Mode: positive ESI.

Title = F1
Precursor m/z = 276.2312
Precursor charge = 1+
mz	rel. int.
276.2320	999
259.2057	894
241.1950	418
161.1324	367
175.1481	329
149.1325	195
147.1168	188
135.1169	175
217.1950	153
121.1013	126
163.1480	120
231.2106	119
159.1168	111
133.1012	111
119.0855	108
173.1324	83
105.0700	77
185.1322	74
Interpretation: The ion is C18H30NO+. Estimated probability 0.98. Elutes at 357 s.
Fragment ions: 105.0700 = C8H9+; 119.0855 = C9H11+; 121.1013 = C9H13+; 133.1012 = C10H13+; 135.1169 = C10H15+; 147.1168 = C11H15+; 149.1325 = C11H17+; 159.1168 = C12H15+; 161.1324 = C12H17+; 163.1480 = C12H19+; 173.1324 = C13H17+; 175.1481 = C13H19+; 217.1950 = C16H25+ (C2H5NO lost); 231.2106 = C17H27+ (CH3NO lost); 241.1950 = C18H25+ (H2O + NH3 lost); 259.2057 = C18H27O+ (NH3 lost); 276.2320 = C18H30NO+ (precursor)

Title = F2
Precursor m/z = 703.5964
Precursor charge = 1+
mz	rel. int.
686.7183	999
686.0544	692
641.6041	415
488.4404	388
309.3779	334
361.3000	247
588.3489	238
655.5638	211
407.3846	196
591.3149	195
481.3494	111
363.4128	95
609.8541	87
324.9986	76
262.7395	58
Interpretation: Unassigned. Elutes at 3683 s.

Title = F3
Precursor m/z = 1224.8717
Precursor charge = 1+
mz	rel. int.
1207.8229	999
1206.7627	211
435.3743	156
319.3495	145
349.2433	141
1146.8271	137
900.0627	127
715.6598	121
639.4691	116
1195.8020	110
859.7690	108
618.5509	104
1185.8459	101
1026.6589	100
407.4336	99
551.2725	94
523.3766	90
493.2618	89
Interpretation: No annotation. Elutes at 1219 s.

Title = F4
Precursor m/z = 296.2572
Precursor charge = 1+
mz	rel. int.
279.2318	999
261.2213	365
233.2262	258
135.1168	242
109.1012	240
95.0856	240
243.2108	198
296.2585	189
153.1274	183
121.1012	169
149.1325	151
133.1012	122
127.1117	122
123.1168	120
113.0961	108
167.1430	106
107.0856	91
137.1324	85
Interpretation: The ion is C18H34NO2+. Estimated probability 1.00. Elutes at 366 s.
Fragment ions: 95.0856 = C7H11+; 107.0856 = C8H11+; 109.1012 = C8H13+; 113.0961 = C7H13O+; 121.1012 = C9H13+; 123.1168 = C9H15+; 127.1117 = C8H15O+; 133.1012 = C10H13+; 135.1168 = C10H15+; 137.1324 = C10H17+; 149.1325 = C11H17+; 153.1274 = C10H17O+; 167.1430 = C11H19O+; 233.2262 = C17H29+ (CH5NO2 lost); 243.2108 = C18H27+ (2 H2O + NH3 lost); 261.2213 = C18H29O+ (H2O + NH3 lost); 279.2318 = C18H31O2+ (NH3 lost); 296.2585 = C18H34NO2+ (precursor)

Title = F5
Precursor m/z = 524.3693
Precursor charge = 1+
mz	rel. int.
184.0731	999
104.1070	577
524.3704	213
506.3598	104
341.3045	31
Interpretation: LPC 18:0, C26H54NO7P, [M+H]+; lysophosphatidylcholine by its class-specific fragments. Elutes at 1358 s.
Fragment ions: 104.1070 = C5H14NO+; 184.0731 = C5H15NO4P+; 506.3598 = C26H53NO6P+ (H2O lost); 524.3704 = C26H55NO7P+ (precursor)

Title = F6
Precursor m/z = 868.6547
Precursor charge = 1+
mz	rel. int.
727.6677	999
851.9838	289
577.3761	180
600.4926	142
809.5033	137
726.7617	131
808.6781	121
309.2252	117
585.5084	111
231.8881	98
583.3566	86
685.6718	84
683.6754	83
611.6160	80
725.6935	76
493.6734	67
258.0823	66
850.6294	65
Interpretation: No confident match or formula. Elutes at 3194 s.

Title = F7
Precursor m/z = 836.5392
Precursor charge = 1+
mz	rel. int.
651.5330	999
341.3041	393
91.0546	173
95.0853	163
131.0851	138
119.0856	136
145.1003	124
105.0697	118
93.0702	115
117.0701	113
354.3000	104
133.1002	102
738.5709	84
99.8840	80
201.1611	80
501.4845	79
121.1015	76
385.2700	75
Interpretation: PS 40:6, C46H78NO10P, [M+H]+; phosphatidylserine by its class-specific fragments. Elutes at 367 s.
Fragment ions: 91.0546 = C7H7+; 93.0702 = C7H9+; 95.0853 = C7H11+; 105.0697 = C8H9+; 117.0701 = C9H9+; 119.0856 = C9H11+; 121.1015 = C9H13+; 131.0851 = C10H11+; 133.1002 = C10H13+; 145.1003 = C11H13+; 341.3041 = C21H41O3+; 354.3000 = C21H40NO3+; 385.2700 = C18H42O6P+

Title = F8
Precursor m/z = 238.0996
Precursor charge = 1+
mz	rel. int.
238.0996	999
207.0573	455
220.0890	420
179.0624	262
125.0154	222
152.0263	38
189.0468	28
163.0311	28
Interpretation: [M+H]+ of Ketamine (C13H16ClNO); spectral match. CNC1(c2ccccc2Cl)CCCCC1=O. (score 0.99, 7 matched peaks). Elutes at 376 s.
Fragment ions: 125.0154 = C7H6Cl+ chlorobenzyl; 152.0263 = C8H7ClN+ (C5H10O lost); 163.0311 = C10H8Cl+ (C3H9NO lost); 179.0624 = C11H12Cl+ (C2H5NO lost); 189.0468 = C12H10Cl+ (CH7NO lost); 207.0573 = C12H12ClO+ (CH5N lost); 220.0890 = C13H15ClN+ (H2O lost); 238.0996 = C13H17ClNO+ (precursor)

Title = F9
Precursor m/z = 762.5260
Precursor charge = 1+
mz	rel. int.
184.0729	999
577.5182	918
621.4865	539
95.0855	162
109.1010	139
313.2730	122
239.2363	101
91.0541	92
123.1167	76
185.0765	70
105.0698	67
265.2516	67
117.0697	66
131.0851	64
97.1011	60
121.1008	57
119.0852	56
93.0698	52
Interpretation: Level 3: PS 34:1 | C40H76NO10P | [M+H]+. Elutes at 2965 s.
Fragment ions: 91.0541 = C7H7+; 93.0698 = C7H9+; 95.0855 = C7H11+; 97.1011 = C7H13+; 105.0698 = C8H9+; 109.1010 = C8H13+; 117.0697 = C9H9+; 119.0852 = C9H11+; 121.1008 = C9H13+; 123.1167 = C9H15+; 131.0851 = C10H11+; 239.2363 = C16H31O+; 265.2516 = C18H33O+; 313.2730 = C19H37O3+; 577.5182 = C37H69O4+; 621.4865 = C34H70O7P+

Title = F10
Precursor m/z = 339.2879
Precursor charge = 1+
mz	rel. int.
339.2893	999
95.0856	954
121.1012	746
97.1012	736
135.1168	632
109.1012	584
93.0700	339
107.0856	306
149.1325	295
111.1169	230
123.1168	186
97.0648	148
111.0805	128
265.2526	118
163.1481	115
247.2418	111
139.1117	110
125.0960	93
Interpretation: The ion is C21H39O3+. Estimated probability 1.00. Elutes at 3664 s.
Fragment ions: 93.0700 = C7H9+; 95.0856 = C7H11+; 97.0648 = C6H9O+; 97.1012 = C7H13+; 107.0856 = C8H11+; 109.1012 = C8H13+; 111.0805 = C7H11O+; 111.1169 = C8H15+; 121.1012 = C9H13+; 123.1168 = C9H15+; 125.0960 = C8H13O+; 135.1168 = C10H15+; 139.1117 = C9H15O+; 149.1325 = C11H17+; 163.1481 = C12H19+; 247.2418 = C18H31+ (C3H8O3 lost); 265.2526 = C18H33O+ (C3H6O2 lost); 339.2893 = C21H39O3+ (precursor)

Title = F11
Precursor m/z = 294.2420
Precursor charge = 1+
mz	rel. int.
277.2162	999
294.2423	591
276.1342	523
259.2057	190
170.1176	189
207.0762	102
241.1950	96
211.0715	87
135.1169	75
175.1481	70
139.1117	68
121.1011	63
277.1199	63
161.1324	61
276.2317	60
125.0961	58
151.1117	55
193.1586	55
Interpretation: The ion is C18H32NO2+. Estimated probability 0.98. Elutes at 343 s.
Fragment ions: 121.1011 = C9H13+; 125.0961 = C8H13O+; 135.1169 = C10H15+; 139.1117 = C9H15O+; 151.1117 = C10H15O+; 161.1324 = C12H17+; 170.1176 = C9H16NO2+; 175.1481 = C13H19+; 193.1586 = C13H21O+; 241.1950 = C18H25+ (2 H2O + NH3 lost); 259.2057 = C18H27O+ (H2O + NH3 lost); 276.2317 = C18H30NO+ (H2O lost); 277.2162 = C18H29O2+ (NH3 lost); 294.2423 = C18H32NO2+ (precursor)

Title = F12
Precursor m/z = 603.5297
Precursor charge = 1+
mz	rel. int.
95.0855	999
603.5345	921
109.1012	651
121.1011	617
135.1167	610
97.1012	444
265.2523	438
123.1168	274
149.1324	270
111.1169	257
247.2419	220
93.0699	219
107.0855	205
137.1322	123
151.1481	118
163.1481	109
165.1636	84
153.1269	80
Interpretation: Ion C39H71O4+, likely [M+H-H2O]+ of C39H72O5; structure open. Estimated probability 0.96. Elutes at 3021 s.
Fragment ions: 93.0699 = C7H9+; 95.0855 = C7H11+; 97.1012 = C7H13+; 107.0855 = C8H11+; 109.1012 = C8H13+; 111.1169 = C8H15+; 121.1011 = C9H13+; 123.1168 = C9H15+; 135.1167 = C10H15+; 137.1322 = C10H17+; 149.1324 = C11H17+; 151.1481 = C11H19+; 153.1269 = C10H17O+; 163.1481 = C12H19+; 165.1636 = C12H21+; 247.2419 = C18H31+; 265.2523 = C18H33O+; 603.5345 = C39H71O4+ (precursor)

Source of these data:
Species: Mus musculus
MS platform: LTQ Orbitrap Velos
Preparation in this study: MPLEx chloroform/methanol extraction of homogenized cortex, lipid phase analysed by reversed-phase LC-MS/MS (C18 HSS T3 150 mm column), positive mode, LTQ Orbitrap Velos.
Extract: MPLEx chloroform/methanol, lipid phase
Method: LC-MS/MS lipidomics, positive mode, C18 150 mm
Treatment: West Nile virus E218A mutant
Strain: C57BL/6J
Time: 6 days
Material: brain cortex
Project: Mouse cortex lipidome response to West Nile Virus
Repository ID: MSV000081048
